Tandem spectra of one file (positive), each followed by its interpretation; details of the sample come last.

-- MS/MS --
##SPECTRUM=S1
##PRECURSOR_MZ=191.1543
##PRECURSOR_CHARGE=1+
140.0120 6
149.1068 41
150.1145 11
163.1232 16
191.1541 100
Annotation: The ion is C12H19N2+. (p = 0.99). Retention 11.8 min.
Peak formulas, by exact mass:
  m/z 191.1541 C12H19N2+ (precursor)
  m/z 163.1232 C10H15N2+ (C2H4 lost)
  m/z 149.1068 C9H13N2+ (C3H6 lost)

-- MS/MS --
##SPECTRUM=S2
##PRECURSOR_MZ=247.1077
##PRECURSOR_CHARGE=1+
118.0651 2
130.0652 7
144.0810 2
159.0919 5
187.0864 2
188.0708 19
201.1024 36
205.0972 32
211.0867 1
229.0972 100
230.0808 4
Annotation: Likely formula C13H14N2O3 ([M+H]+, ion C13H15N2O3+). (p = 0.90). Retention 14.2 min.
Peak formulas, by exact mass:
  m/z 229.0972 C13H13N2O2+ (H2O lost)
  m/z 205.0972 C11H13N2O2+ (C2H2O lost)
  m/z 201.1024 C12H13N2O+ (CH2O2 lost)
  m/z 188.0708 C11H10NO2+ (C2H5NO lost)
  m/z 159.0919 C10H11N2+ (C3H4O3 lost)
  m/z 130.0652 C9H8N+
Structure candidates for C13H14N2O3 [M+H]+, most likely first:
  N-Acetyltryptophan, CC(=O)NC(Cc1c[nH]c2ccccc12)C(=O)O 13%
  not listed 87%

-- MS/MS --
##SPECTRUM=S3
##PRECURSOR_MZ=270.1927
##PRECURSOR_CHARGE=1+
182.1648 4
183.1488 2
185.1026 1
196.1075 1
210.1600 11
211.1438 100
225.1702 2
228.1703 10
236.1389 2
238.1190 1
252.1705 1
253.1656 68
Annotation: Likely formula C12H23N5O2 ([M+H]+, ion C12H24N5O2+). Likely class: Carboxylic acids and derivatives. (p = 0.99). Retention 9.2 min.
Peak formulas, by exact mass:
  m/z 253.1656 C12H21N4O2+ (NH3 lost)
  m/z 228.1703 C11H22N3O2+ (CH2N2 lost)
  m/z 211.1438 C11H19N2O2+ (CH5N3 lost)
  m/z 210.1600 C11H20N3O+ (CH4N2O lost)
Structure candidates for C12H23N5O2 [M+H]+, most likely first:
  cyclo(L-Leu-Arg), CC(C)CC1NC(=O)C(CCCNC(=N)N)NC1=O 43%
  CCC(C)C1NC(=O)C(CCCNC(=N)N)NC1=O (in silico) 4%
  not listed 53%

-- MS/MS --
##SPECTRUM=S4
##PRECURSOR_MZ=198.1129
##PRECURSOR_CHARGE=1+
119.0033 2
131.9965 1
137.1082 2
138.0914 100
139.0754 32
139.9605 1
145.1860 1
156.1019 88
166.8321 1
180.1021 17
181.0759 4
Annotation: Likely formula C10H15NO3 ([M+H]+, ion C10H16NO3+). (p = 0.76). Retention 10.8 min.
Peak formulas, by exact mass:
  m/z 180.1021 C10H14NO2+ (H2O lost)
  m/z 156.1019 C8H14NO2+ (C2H2O lost)
  m/z 139.0754 C8H11O2+ (C2H5NO lost)
  m/z 138.0914 C8H12NO+ (C2H4O2 lost)

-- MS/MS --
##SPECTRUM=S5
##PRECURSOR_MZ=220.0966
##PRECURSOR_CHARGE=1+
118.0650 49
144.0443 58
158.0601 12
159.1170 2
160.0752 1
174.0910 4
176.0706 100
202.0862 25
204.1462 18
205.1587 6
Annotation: The ion is C12H14NO3+. Likely class: Indoles and derivatives. (p = 1.00). Retention 13.2 min.
Peak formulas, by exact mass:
  m/z 202.0862 C12H12NO2+ (H2O lost)
  m/z 176.0706 C10H10NO2+ (C2H4O lost)
  m/z 174.0910 C11H12NO+ (CH2O2 lost)
  m/z 158.0601 C10H8NO+ (C2H6O2 lost)
  m/z 144.0443 C9H6NO+ (C3H8O2 lost)
  m/z 118.0650 C8H8N+

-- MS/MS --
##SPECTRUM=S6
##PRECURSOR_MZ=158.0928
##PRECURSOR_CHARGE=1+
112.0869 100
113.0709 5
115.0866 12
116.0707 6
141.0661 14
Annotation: Likely formula C6H11N3O2 ([M+H]+, ion C6H12N3O2+). Likely class: Carboxylic acids and derivatives. (p = 0.93). Retention 7.1 min.
Peak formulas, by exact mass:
  m/z 141.0661 C6H9N2O2+ (NH3 lost)
  m/z 116.0707 C5H10NO2+ (CH2N2 lost)
  m/z 115.0866 C5H11N2O+ (HNCO lost)
  m/z 113.0709 C5H9N2O+ (CH3NO lost)
  m/z 112.0869 C5H10N3+ (CH2O2 lost)
Structure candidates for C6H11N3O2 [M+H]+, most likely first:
  2-amino-5-(cyanoamino)pentanoic acid, N#CNCCCC(N)C(=O)O 39%
  NC1=NCCCC(C(=O)O)N1 10%
  not listed 51%

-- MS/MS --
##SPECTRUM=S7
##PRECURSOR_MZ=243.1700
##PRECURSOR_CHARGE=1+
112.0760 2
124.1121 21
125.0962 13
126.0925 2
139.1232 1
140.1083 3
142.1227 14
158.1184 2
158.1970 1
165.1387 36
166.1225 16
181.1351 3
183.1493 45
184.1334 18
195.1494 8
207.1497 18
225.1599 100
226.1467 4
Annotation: Likely formula C12H22N2O3 ([M+H]+, ion C12H23N2O3+). Likely class: Carboxylic acids and derivatives. (p = 0.92). Retention 10.6 min.
Peak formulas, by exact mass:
  m/z 225.1599 C12H21N2O2+ (H2O lost)
  m/z 207.1497 C12H19N2O+ (2 H2O lost)
  m/z 195.1494 C11H19N2O+ (CH4O2 lost)
  m/z 184.1334 C10H18NO2+ (C2H5NO lost)
  m/z 183.1493 C10H19N2O+ (C2H4O2 lost)
  m/z 166.1225 C10H16NO+ (C2H7NO2 lost)
  m/z 165.1387 C10H17N2+ (C2H6O3 lost)
  m/z 142.1227 C8H16NO+
  m/z 125.0962 C8H13O+
  m/z 124.1121 C8H14N+

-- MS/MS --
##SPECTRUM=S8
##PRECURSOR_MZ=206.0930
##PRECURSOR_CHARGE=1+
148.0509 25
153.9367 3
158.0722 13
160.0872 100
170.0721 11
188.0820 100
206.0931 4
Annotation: Likely formula C10H11N3O2 ([M+H]+, ion C10H12N3O2+). (p = 0.71). Retention 4.3 min.
Peak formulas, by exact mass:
  m/z 206.0931 C10H12N3O2+ (precursor)
  m/z 188.0820 C10H10N3O+ (H2O lost)
  m/z 170.0721 C10H8N3+ (2 H2O lost)
  m/z 160.0872 C9H10N3+ (CH2O2 lost)
  m/z 158.0722 C9H8N3+ (CH4O2 lost)
  m/z 148.0509 C7H6N3O+ (C3H6O lost)
Structure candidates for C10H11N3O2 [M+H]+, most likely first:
  O=C1Nc2cccnc2N2CC(O)CC12 12%
  not listed 88%

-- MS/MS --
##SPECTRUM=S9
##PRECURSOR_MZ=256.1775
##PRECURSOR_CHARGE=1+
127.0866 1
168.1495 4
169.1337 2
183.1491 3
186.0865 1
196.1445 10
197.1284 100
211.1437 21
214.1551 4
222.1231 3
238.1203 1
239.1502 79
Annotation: Likely formula C11H21N5O2 ([M+H]+, ion C11H22N5O2+). Likely class: Carboxylic acids and derivatives. (p = 0.96). Retention 7.9 min.
Peak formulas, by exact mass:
  m/z 239.1502 C11H19N4O2+ (NH3 lost)
  m/z 214.1551 C10H20N3O2+ (CH2N2 lost)
  m/z 197.1284 C10H17N2O2+ (CH5N3 lost)
  m/z 196.1445 C10H18N3O+ (CH4N2O lost)
  m/z 168.1495 C9H18N3+ (C2H4N2O2 lost)
Structure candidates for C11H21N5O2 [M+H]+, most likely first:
  CC(C)C1NC(=O)C(CCCNC(=N)N)NC1=O (in silico) 15%
  CC1CC(C(N)=O)NC(=O)C1CCCN=C(N)N 3%
  CC1CC(NC(=O)CCCCN=C(N)N)C(=O)N1 3%
  not listed 79%

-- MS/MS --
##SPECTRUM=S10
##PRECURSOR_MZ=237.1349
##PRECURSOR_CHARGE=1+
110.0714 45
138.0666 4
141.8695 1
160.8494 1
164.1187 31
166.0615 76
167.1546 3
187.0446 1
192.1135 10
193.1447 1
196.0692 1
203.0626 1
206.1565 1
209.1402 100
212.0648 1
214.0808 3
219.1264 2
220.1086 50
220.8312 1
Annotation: The ion is C11H17N4O2+. Likely class: Carboxylic acids and derivatives. (p = 1.00). Retention 6.6 min.
Peak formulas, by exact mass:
  m/z 220.1086 C11H14N3O2+ (NH3 lost)
  m/z 209.1402 C10H17N4O+ (CO lost)
  m/z 192.1135 C10H14N3O+ (CH3NO lost)
  m/z 166.0615 C7H8N3O2+ (C4H9N lost)
  m/z 164.1187 C9H14N3+ (C2H3NO2 lost)
  m/z 110.0714 C5H8N3+
Structure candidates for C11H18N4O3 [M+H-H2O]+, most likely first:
  valylhistidine, CC(C)C(N)C(=O)NC(Cc1cnc[nH]1)C(=O)O 21%
  not listed 79%

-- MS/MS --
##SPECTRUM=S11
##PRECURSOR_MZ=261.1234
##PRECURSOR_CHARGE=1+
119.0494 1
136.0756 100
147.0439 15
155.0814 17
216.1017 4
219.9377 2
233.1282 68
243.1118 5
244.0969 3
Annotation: Likely formula C14H16N2O3 ([M+H]+, ion C14H17N2O3+). (p = 0.73). Retention 10.0 min.
Peak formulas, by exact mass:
  m/z 243.1118 C14H15N2O2+ (H2O lost)
  m/z 233.1282 C13H17N2O2+ (CO lost)
  m/z 155.0814 C7H11N2O2+
  m/z 147.0439 C9H7O2+
  m/z 136.0756 C8H10NO+
Structure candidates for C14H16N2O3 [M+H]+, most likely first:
  cyclo(tyrosyl-prolyl), O=C1NC(Cc2ccc(O)cc2)C(=O)N2CCCC12 16%
  not listed 84%

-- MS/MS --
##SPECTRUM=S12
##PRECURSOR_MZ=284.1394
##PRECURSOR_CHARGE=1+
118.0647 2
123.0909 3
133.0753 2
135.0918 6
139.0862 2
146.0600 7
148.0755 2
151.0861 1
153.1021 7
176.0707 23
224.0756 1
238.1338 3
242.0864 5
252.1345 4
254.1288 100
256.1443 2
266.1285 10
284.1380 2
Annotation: Likely formula C16H17N3O2 ([M+H]+, ion C16H18N3O2+). (p = 0.87). Retention 9.8 min.
Peak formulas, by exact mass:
  m/z 284.1380 C16H18N3O2+ (precursor)
  m/z 266.1285 C16H16N3O+ (H2O lost)
  m/z 254.1288 C15H16N3O+ (CH2O lost)
  m/z 176.0707 C10H10NO2+
  m/z 153.1021 C8H13N2O+
  m/z 146.0600 C9H8NO+
  m/z 135.0918 C8H11N2+

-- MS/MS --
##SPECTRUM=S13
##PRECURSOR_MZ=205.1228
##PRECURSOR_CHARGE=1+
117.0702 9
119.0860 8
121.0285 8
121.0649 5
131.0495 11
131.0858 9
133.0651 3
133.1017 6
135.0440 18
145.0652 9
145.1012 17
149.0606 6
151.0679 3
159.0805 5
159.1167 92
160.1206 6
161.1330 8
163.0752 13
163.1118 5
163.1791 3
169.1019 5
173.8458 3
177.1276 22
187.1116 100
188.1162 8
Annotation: Likely formula C13H16O2 ([M+H]+, ion C13H17O2+). (p = 0.74). Retention 13.0 min.
Peak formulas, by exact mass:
  m/z 187.1116 C13H15O+ (H2O lost)
  m/z 177.1276 C12H17O+ (CO lost)
  m/z 169.1019 C13H13+ (2 H2O lost)
  m/z 163.1118 C11H15O+ (C2H2O lost)
  m/z 163.0752 C10H11O2+ (C3H6 lost)
  m/z 161.1330 C12H17+ (CO2 lost)
  m/z 159.1167 C12H15+ (CH2O2 lost)
  m/z 159.0805 C11H11O+ (C2H6O lost)
  m/z 149.0606 C9H9O2+ (C4H8 lost)
  m/z 145.1012 C11H13+ (C2H4O2 lost)
  m/z 145.0652 C10H9O+ (C3H8O lost)
  m/z 135.0440 C8H7O2+ (C5H10 lost)
  m/z 133.1017 C10H13+ (C3H4O2 lost)
  m/z 131.0858 C10H11+ (C3H6O2 lost)
  m/z 131.0495 C9H7O+ (C4H10O lost)
  m/z 121.0649 C8H9O+ (C5H8O lost)
  m/z 121.0285 C7H5O2+ (C6H12 lost)
  m/z 119.0860 C9H11+ (C4H6O2 lost)
  m/z 117.0702 C9H9+ (C4H8O2 lost)
Structure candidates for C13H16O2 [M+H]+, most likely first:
  4a-methyl-4,5,6,7,9,9a-hexahydrobenzo[f][1]benzofuran-2-one, CC12CCCC=C1CC1OC(=O)C=C1C2 10%
  4-methyl-7-propan-2-yl-4a,8a-dihydrochromen-2-one, CC1=CC(=O)OC2C=C(C(C)C)C=CC12 9%
  not listed 81%

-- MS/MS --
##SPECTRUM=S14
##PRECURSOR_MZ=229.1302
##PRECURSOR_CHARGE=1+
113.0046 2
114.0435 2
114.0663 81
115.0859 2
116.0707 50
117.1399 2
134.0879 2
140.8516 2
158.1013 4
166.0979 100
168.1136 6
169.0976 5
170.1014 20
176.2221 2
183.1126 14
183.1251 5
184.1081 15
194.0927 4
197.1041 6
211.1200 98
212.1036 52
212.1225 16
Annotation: Likely formula C9H16N4O3 ([M+H]+, ion C9H17N4O3+). Likely class: Carboxylic acids and derivatives. (p = 0.89). Retention 4.9 min.
Peak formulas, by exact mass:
  m/z 212.1036 C9H14N3O3+ (NH3 lost)
  m/z 211.1200 C9H15N4O2+ (H2O lost)
  m/z 197.1041 C8H13N4O2+ (CH4O lost)
  m/z 194.0927 C9H12N3O2+ (H2O + NH3 lost)
  m/z 184.1081 C8H14N3O2+ (CH3NO lost)
  m/z 183.1251 C8H15N4O+ (CH2O2 lost)
  m/z 169.0976 C8H13N2O2+ (CH4N2O lost)
  m/z 168.1136 C8H14N3O+ (CH3NO2 lost)
  m/z 166.0979 C8H12N3O+ (CH5NO2 lost)
  m/z 116.0707 C5H10NO2+
  m/z 114.0663 C4H8N3O+

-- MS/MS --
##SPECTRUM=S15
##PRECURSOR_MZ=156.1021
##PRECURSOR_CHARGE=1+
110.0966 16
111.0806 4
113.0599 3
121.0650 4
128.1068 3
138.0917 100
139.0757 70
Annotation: Likely formula C8H13NO2 ([M+H]+, ion C8H14NO2+). (p = 0.94). Retention 9.5 min.
Peak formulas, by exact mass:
  m/z 139.0757 C8H11O2+ (NH3 lost)
  m/z 138.0917 C8H12NO+ (H2O lost)
  m/z 110.0966 C7H12N+ (CH2O2 lost)

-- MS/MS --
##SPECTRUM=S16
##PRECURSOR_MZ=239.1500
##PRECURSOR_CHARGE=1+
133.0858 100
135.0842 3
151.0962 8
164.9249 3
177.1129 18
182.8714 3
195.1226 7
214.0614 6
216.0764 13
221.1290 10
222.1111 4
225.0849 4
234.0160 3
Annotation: [M+H]+ of C10H22O6: pentaethylene glycol, OCCOCCOCCOCCOCCO. Likely class: Organooxygen compounds. (p = 0.90). Retention 8.2 min.
Peak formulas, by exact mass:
  m/z 195.1226 C8H19O5+ (C2H4O lost)
  m/z 177.1129 C8H17O4+ (piece *CCOCCOCCOCCO)
  m/z 151.0962 C6H15O4+ (piece *OCCOCCOCCO)
  m/z 133.0858 C6H13O3+ (piece *CCOCCOCCO)
Structure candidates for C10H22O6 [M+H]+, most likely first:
  pentaethylene glycol, OCCOCCOCCOCCOCCO 90%
  not listed 10%

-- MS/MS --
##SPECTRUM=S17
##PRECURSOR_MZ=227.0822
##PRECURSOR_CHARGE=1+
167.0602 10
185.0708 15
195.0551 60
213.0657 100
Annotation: Likely formula C13H10N2O2 ([M+H]+, ion C13H11N2O2+). (p = 1.00). Retention 13.4 min.
Peak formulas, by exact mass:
  m/z 213.0657 C12H9N2O2+ (CH2 lost)
  m/z 195.0551 C12H7N2O+ (CH4O lost)
  m/z 185.0708 C11H9N2O+ (C2H2O lost)
  m/z 167.0602 C11H7N2+ (C2H4O2 lost)
Structure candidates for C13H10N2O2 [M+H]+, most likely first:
  methyl 9H-pyrido[3,4-b]indole-3-carboxylate, COC(=O)c1cc2c(cn1)[nH]c1ccccc12 30%
  COC(=O)c1[nH]ccc2c3ccccc3nc1-2 10%
  not listed 60%

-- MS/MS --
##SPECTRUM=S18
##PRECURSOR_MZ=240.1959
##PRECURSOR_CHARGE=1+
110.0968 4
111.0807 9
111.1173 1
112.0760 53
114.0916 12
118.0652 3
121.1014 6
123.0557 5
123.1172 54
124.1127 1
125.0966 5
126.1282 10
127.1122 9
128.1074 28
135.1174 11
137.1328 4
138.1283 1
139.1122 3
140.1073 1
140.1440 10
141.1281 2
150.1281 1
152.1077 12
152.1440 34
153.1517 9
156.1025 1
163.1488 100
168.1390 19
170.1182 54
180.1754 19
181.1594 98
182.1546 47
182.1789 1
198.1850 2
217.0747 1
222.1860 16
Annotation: The ion is C14H26NO2+. (p = 0.95). Retention 15.8 min.
Peak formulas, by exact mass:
  m/z 222.1860 C14H24NO+ (H2O lost)
  m/z 182.1546 C11H20NO+ (C3H6O lost)
  m/z 181.1594 C12H21O+ (C2H5NO lost)
  m/z 180.1754 C12H22N+ (C2H4O2 lost)
  m/z 170.1182 C9H16NO2+ (C5H10 lost)
  m/z 168.1390 C10H18NO+ (C4H8O lost)
  m/z 163.1488 C12H19+ (C2H7NO2 lost)
  m/z 152.1440 C10H18N+ (C4H8O2 lost)
  m/z 152.1077 C9H14NO+ (C5H12O lost)
  m/z 140.1440 C9H18N+
  m/z 135.1174 C10H15+
  m/z 128.1074 C7H14NO+
  m/z 127.1122 C8H15O+
  m/z 126.1282 C8H16N+
  m/z 125.0966 C8H13O+
  m/z 123.1172 C9H15+
  m/z 121.1014 C9H13+
  m/z 114.0916 C6H12NO+
  m/z 112.0760 C6H10NO+
  m/z 111.0807 C7H11O+

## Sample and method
Organism: Actinomycetes
Extract: dichloromethane/methanol
Title: T ISH SEVEN STRAIN MODELLING
